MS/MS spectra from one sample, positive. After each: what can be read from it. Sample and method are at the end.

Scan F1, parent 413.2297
81.0706 103 C6H9+
83.0862 225 C6H11+
93.0705 84 C7H9+
95.0496 63 C6H7O+
95.0861 126 C7H11+
98.9847 177 H4O4P+
101.0965 163 C6H13O+
105.0704 77 C8H9+
107.0860 99 C8H11+
109.0654 61 C7H9O+
109.1017 118 C8H13+
119.0857 83 C9H11+
121.1015 95 C9H13+
125.0000 108 C2H6O4P+
133.1013 76
138.9792 357 C2H4O5P+
145.1015 100
147.1167 60 C11H15+
156.9898 999 C2H6O6P+
159.1170 76 C12H15+
173.0962 64 C12H13O+
183.0054 104 C4H8O6P+
213.0523 489 C6H14O6P+
257.0782 75
310.3109 76
313.1410 320
395.3006 87
413.2298 124 C18H38O8P+ (precursor)
C18H38O8P+; most likely C18H37O8P as [M+H]+. No structure assigned. Estimated probability 0.91. Observed at 10.4 min.
Possible structures for C18H37O8P [M+H]+ (probability): 0.17 CCCCOCCOP(=O)(OCCOCCCC)OCC(=O)OCCCC (in silico); 0.83 other

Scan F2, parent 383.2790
81.0706 402 C6H9+
89.0603 615
93.0704 436 C7H9+
95.0496 281 C6H7O+
95.0860 378 C7H11+
105.0703 333 C8H9+
107.0860 466 C8H11+
109.0654 287 C7H9O+
109.1016 451 C8H13+
119.0857 409 C9H11+
121.0651 999 C8H9O+
121.1018 377 C9H13+
131.0857 233 C10H11+
133.0860 295
133.1012 387
135.0807 280 C9H11O+
145.1013 338
149.0963 236 C10H13O+
157.1014 280 C12H13+
159.1166 304 C12H15+
165.0911 540 C10H13O2+
171.1169 295 C13H15+
173.0962 249 C12H13O+
173.1330 238 C13H17+
271.1540 695 C14H23O5+
342.0971 722
365.2094 329
365.2508 257
C22H39O5+; most likely C22H38O5 as [M+H]+. No structure assigned. Estimated probability 0.94. Observed at 10.4 min.

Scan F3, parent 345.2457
81.0705 143 C6H9+
83.0861 35
87.0269 137 C4H7S+
93.0705 53 C7H9+
95.0861 129 C7H11+
97.1018 48 C7H13+
107.0859 53 C8H11+
109.1015 90 C8H13+
119.0859 33
121.1014 42 C9H13+
123.1172 34
129.0737 45 C7H13S+
133.1014 41
137.0421 32
145.1011 30
159.1168 40 C12H15+
171.1195 49
173.1326 30
197.1356 39
211.1151 71
295.2090 136 C18H31OS+ loss of CH6O2
313.2195 999 C18H33O2S+ loss of CH4O
345.2451 343 C19H37O3S+ (precursor)
Precursor ion composition C19H37O3S+; no structure assigned. Observed at 10.5 min.

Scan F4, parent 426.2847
81.0708 57 C6H9+
83.0862 34
91.0549 32
93.0703 42 C7H9+
95.0861 50 C7H11+
105.0704 42 C8H9+
107.0858 69 C8H11+
109.1017 75 C8H13+
110.0967 38
119.0859 40 C9H11+
121.1015 42 C9H13+
128.1072 405
133.1017 61
135.1169 39
145.1012 53
147.1172 52 C11H15+
153.0546 40 C8H9O3+
171.1172 40 C13H15+
181.0494 80 C9H9O4+
191.1071 68 C12H15O2+
209.1172 582 C12H17O3+
219.1016 50 C13H15O3+
237.1122 999 C13H17O4+
293.1748 359 C17H25O4+
309.2794 35
353.1966 31
385.2094 220
409.2594 110 C23H37O6+ loss of NH3
Ion formula C23H40NO6+; adduct and structure open. Estimated probability 0.97. Observed at 10.5 min.

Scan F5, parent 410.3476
85.0290 63 C4H5O2+
85.1018 225 C6H13+
89.0603 999
133.0861 653
149.0234 117
151.0966 63 C6H15O4+
177.1123 110
195.1228 140 C8H19O5+
221.1174 78
239.1490 530 C10H23O6+
393.3212 111 C21H45O6+ loss of NH3
C21H48NO6+; most likely C21H44O6 as [M+NH4]+. No structure assigned. Likely class: Organooxygen compounds. Estimated probability 0.96. Observed at 10.6 min.
Possible structures for C21H44O6 [M+NH4]+ (probability): 0.23 2-[2-[2-[2-(2-undecoxyethoxy)ethoxy]ethoxy]ethoxy]ethanol, CCCCCCCCCCCOCCOCCOCCOCCOCCO; 0.13 CCCCCCCCCC(C)OCCOCCOCCOCCOCCO; 0.64 other

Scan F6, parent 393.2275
81.0704 88 C6H9+
85.0290 142 C4H5O2+
85.1018 109 C6H13+
89.0603 486
93.0704 90 C7H9+
95.0862 141 C7H11+
105.0704 89 C8H9+
107.0861 106 C8H11+
109.1016 134 C8H13+
115.0762 68 C6H11O2+
119.0859 107 C9H11+
121.1015 100 C9H13+
123.0807 62 C8H11O+
123.1168 73 C9H15+
133.0862 199
133.1012 103
145.1009 66
147.1168 58 C11H15+
149.0235 999 C8H5O3+
157.1010 73 C12H13+
159.1169 68 C12H15+
161.0962 60 C11H13O+
171.1164 69
173.0965 61 C12H13O+
173.1329 62 C13H17+
175.1114 81 C12H15O+
221.1162 130
239.1483 81
C22H33O6+; most likely C22H32O6 as [M+H]+. No structure assigned. Estimated probability 0.97. Observed at 10.6 min.

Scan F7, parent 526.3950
79.0549 86 C6H7+
81.0706 126 C6H9+
89.0603 259 C4H9O2+
91.0548 86 C7H7+
93.0705 89 C7H9+
95.0499 123 C6H7O+
95.0861 179 C7H11+
105.0704 106 C8H9+
107.0859 124 C8H11+
109.0652 87 C7H9O+
109.1016 140 C8H13+
119.0857 87 C9H11+
121.1014 86 C9H13+
123.0807 79 C8H11O+
133.0864 120
133.1013 142
135.1171 76 C10H15+
145.1012 81
147.0807 78 C10H11O+
149.0963 75 C10H13O+
151.0965 86 C6H15O4+
161.1324 70 C12H17+
171.1171 70 C13H15+
183.1021 90 C10H15O3+
195.1222 87
227.2006 999 C14H27O2+
237.1126 127 C13H17O4+
473.2038 87
C26H56NO9+; most likely C26H52O9 as [M+NH4]+. No structure assigned. Estimated probability 0.98. Observed at 10.6 min.
Possible structures for C26H52O9 [M+NH4]+ (probability): 0.23 CCCCCCCCCCCC(=O)OCCOCCOCCOCCOCCOCCOCCO; 0.77 other

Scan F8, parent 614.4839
81.0706 97 C6H9+
85.1017 108 C6H13+
89.0603 465 C4H9O2+
93.0701 74 C7H9+
95.0497 90 C6H7O+
95.0861 97 C7H11+
97.1018 104 C7H13+
101.0969 69 C6H13O+
105.0701 79 C8H9+
107.0856 137 C8H11+
109.1016 111 C8H13+
115.1121 454 C7H15O+
117.0913 336 C6H13O2+
119.0858 79 C9H11+
121.1016 94 C9H13+
133.0862 299
133.1010 138
135.0809 67 C9H11O+
135.1173 78 C10H15+
145.1013 88
147.1166 74 C11H15+
149.0963 67 C10H13O+
171.1165 69 C13H15+
173.1538 999 C10H21O2+
175.1331 74 C9H19O3+
177.1127 113 C8H17O4+
227.2012 67 C14H27O2+
231.1960 89 C13H27O3+
C31H68NO10+; most likely C31H64O10 as [M+NH4]+. No structure assigned. Likely class: Organooxygen compounds. Estimated probability 0.90. Observed at 10.7 min.
Possible structures for C31H64O10 [M+NH4]+ (probability): 0.43 CCCCOCC(C)OCC(C)OCC(C)OCC(C)OCC(C)OCC(C)OCC(C)OCC(C)OCC(C)O; 0.14 CCCCOC(C)COC(C)COC(C)COC(C)COC(C)COC(C)COC(C)COC(C)COC(C)CO; 0.43 other

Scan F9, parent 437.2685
81.0704 54 C6H9+
93.0703 49 C7H9+
95.0862 72 C7H11+
105.0704 60 C8H9+
107.0858 53 C8H11+
109.1015 51 C8H13+
119.0857 40 C9H11+
123.1170 35
131.0856 42 C10H11+
133.1014 57
135.1173 41 C10H15+
145.1013 49
147.0440 38 C9H7O2+
157.1013 37 C12H13+
159.1169 45 C12H15+
163.1117 41 C11H15O+
171.1171 36 C13H15+
173.0962 36 C12H13O+
173.1329 45 C13H17+
185.1336 42 C14H17+
213.0916 38 C14H13O2+
219.1747 65 C15H23O+
325.1430 225
325.2179 47 C22H29O2+
339.1945 101
381.2063 888 C24H29O4+ loss of C4H8
395.2581 210 C26H35O3+ loss of C2H2O
437.2685 999 C28H37O4+ (precursor)
Ion formula C28H37O4+; adduct and structure open. Estimated probability 0.90. Observed at 10.8 min.

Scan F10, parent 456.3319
81.0706 119 C6H9+
85.0289 90 C4H5O2+
93.0703 58 C7H9+
95.0861 192 C7H11+
107.0861 66 C8H11+
109.0652 87 C7H9O+
109.1017 256 C8H13+
119.0861 67 C9H11+
121.1015 81 C9H13+
123.0809 80 C8H11O+
123.1171 79 C9H15+
125.0964 56 C8H13O+
133.1014 70
137.0964 246 C9H13O+
137.1327 430 C10H17+
147.1169 87 C11H15+
151.1119 806 C10H15O+
153.0910 112 C9H13O2+
155.1073 89 C9H15O2+
155.1431 999 C10H19O+
165.1275 166 C11H17O+
175.1120 80 C12H15O+
193.1225 579 C12H17O2+
209.1169 87
211.1327 393 C12H19O3+
221.1172 110 C13H17O3+
267.1588 239
285.1698 322 C15H25O5+
C25H46NO6+; most likely C25H42O6 as [M+NH4]+. No structure assigned. Estimated probability 0.97. Observed at 10.8 min.

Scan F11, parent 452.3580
81.0705 51 C6H9+
85.1017 77 C6H13+
87.0447 393 C4H7O2+
89.0603 709 C4H9O2+
93.0704 39
95.0859 54 C7H11+
99.0445 54 C5H7O2+
101.0601 61 C5H9O2+
103.0394 999 C4H7O3+
103.0758 97 C5H11O2+
107.0706 152 C4H11O3+
107.0860 56 C8H11+
109.1014 73 C8H13+
119.0704 48 C5H11O3+
121.0863 281 C5H13O3+
121.1016 43 C9H13+
123.1173 48 C9H15+
127.0757 34
131.0705 318 C6H11O3+
133.0861 538
147.0654 132 C6H11O4+
149.0235 94
151.0967 57 C6H15O4+
159.1169 35
207.1227 398 C9H19O5+
227.2005 420 C14H27O2+
235.1177 348 C10H19O6+
253.1284 478 C10H21O7+
C23H50NO7+; most likely C23H46O7 as [M+NH4]+. No structure assigned. Likely class: Carboxylic acids and derivatives. Estimated probability 0.92. Observed at 10.9 min.

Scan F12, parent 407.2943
81.0706 151 C6H9+
83.0862 153 C6H11+
93.0708 86 C7H9+
95.0860 150 C7H11+
105.0707 79 C8H9+
107.0859 160 C8H11+
109.1014 134 C8H13+
119.0863 98 C9H11+
121.1019 105 C9H13+
123.1172 127 C9H15+
133.1020 84
145.1021 98
157.1021 82 C12H13+
159.1174 76 C12H15+
171.0811 77 C12H11O+
171.1179 74 C13H15+
173.0963 417 C12H13O+
183.1178 100 C14H15+
199.1120 260 C14H15O+
209.1341 67 C16H17+
213.1285 98 C15H17O+
225.1280 111 C16H17O+
237.1261 124
263.1443 76 C19H19O+
265.1589 229 C19H21O+
319.2076 71 C23H27O+ loss of C5H12O
389.2844 220 C28H37O+ loss of H2O
407.2972 999 C28H39O2+ (precursor)
Ion formula C28H39O2+; adduct and structure open. Estimated probability 0.97. Observed at 11.1 min.

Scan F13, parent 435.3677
81.0705 78 C6H9+
83.0863 70 C6H11+
85.1020 135 C6H13+
89.0603 999
93.0705 39
95.0859 94 C7H11+
97.1017 69 C7H13+
105.0705 54 C8H9+
107.0710 36
107.0859 68 C8H11+
109.1016 79 C8H13+
119.0860 62 C9H11+
121.1012 58 C9H13+
133.0862 406
137.0964 34
137.1328 37
147.0810 36
149.0240 49
149.1322 39
154.1228 50
157.1016 52 C12H13+
169.1016 39
171.1166 45 C13H15+
177.1120 56
195.1226 56 C8H19O5+
239.1483 67
279.1381 75
417.2744 50
C24H51O6+; most likely C24H50O6 as [M+H]+. No structure assigned. Likely class: Organooxygen compounds. Estimated probability 0.92. Observed at 11.3 min.
Possible structures for C24H50O6 [M+H]+ (probability): 0.52 CCCCCCCCCCCCCCOCCOCCOCCOCCOCCO; 0.48 other

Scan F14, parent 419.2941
81.0707 207 C6H9+
83.0862 172 C6H11+
93.0703 137 C7H9+
95.0859 360 C7H11+
105.0705 195 C8H9+
107.0861 194 C8H11+
109.1021 305 C8H13+
119.0862 242 C9H11+
121.1013 147 C9H13+
123.1175 136 C9H15+
131.0860 112 C10H11+
133.1016 129
145.1007 94
147.1176 102 C11H15+
155.0863 115 C12H11+
157.1013 129 C12H13+
185.1331 129 C14H17+
195.1164 118
207.1176 172 C16H15+
209.1330 95 C16H17+
221.1327 123 C17H17+
223.1472 95
225.1277 123 C16H17O+
235.1134 103 C17H15O+
261.1638 111 C20H21+
263.1431 167 C19H19O+
401.2838 600 C29H37O+ loss of H2O
419.2966 999 C29H39O2+ (precursor)
Ion formula C29H39O2+; adduct and structure open. Estimated probability 0.91. Observed at 11.3 min.

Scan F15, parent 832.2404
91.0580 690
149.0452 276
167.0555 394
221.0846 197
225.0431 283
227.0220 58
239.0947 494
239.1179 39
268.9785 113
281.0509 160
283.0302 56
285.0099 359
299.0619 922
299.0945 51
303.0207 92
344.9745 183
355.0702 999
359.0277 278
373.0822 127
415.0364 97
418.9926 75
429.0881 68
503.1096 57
Not annotated. Observed at 11.4 min.

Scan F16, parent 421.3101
81.0705 337 C6H9+
83.0862 306 C6H11+
93.0704 157 C7H9+
95.0861 551 C7H11+
105.0704 388 C8H9+
107.0859 216 C8H11+
109.1015 345 C8H13+
121.1014 168 C9H13+
123.1171 154 C9H15+
133.1012 136
137.1328 155 C10H17+
143.0857 179 C11H11+
145.1012 138
155.0856 234 C12H11+
159.1170 157 C12H15+
169.1020 139 C13H13+
173.0964 283 C12H13O+
173.1333 143 C13H17+
183.1174 192 C14H15+
195.1168 157 C15H15+
209.1335 167 C16H17+
211.1485 195 C16H19+
239.1432 315 C17H19O+
263.1437 159 C19H19O+
265.1602 381 C19H21O+
341.2667 213
403.3000 999 C29H39O+ loss of H2O
421.3128 954 C29H41O2+ (precursor)
Ion formula C29H41O2+; adduct and structure open. Estimated probability 0.99. Observed at 11.4 min.

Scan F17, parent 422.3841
81.0705 47 C6H9+
83.0862 44 C6H11+
85.1018 119 C6H13+
89.0603 843
93.0705 31
95.0860 53 C7H11+
97.1017 31
105.0707 53 C8H9+
107.0708 57 C4H11O3+
109.1017 30
133.0862 448
151.0970 97 C6H15O4+
155.0858 49
156.0892 31
177.1124 92
195.1229 999 C8H19O5+
239.1443 67
240.1470 105
266.1637 40
404.3026 235
405.3597 62 C23H49O5+ loss of NH3
C23H52NO5+; most likely C23H48O5 as [M+NH4]+. No structure assigned. Likely class: Organooxygen compounds. Estimated probability 0.94. Observed at 11.5 min.
Possible structures for C23H48O5 [M+NH4]+ (probability): 0.52 2-[2-[2-(2-pentadecoxyethoxy)ethoxy]ethoxy]ethanol, CCCCCCCCCCCCCCCOCCOCCOCCOCCO; 0.48 other

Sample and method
Source given for the study: environmental samples
Instrument: Q Exactive
Preparation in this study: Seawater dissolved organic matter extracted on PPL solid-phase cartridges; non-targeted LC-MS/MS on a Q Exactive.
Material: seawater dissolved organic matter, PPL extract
Extract: PPL solid-phase extraction
Setting: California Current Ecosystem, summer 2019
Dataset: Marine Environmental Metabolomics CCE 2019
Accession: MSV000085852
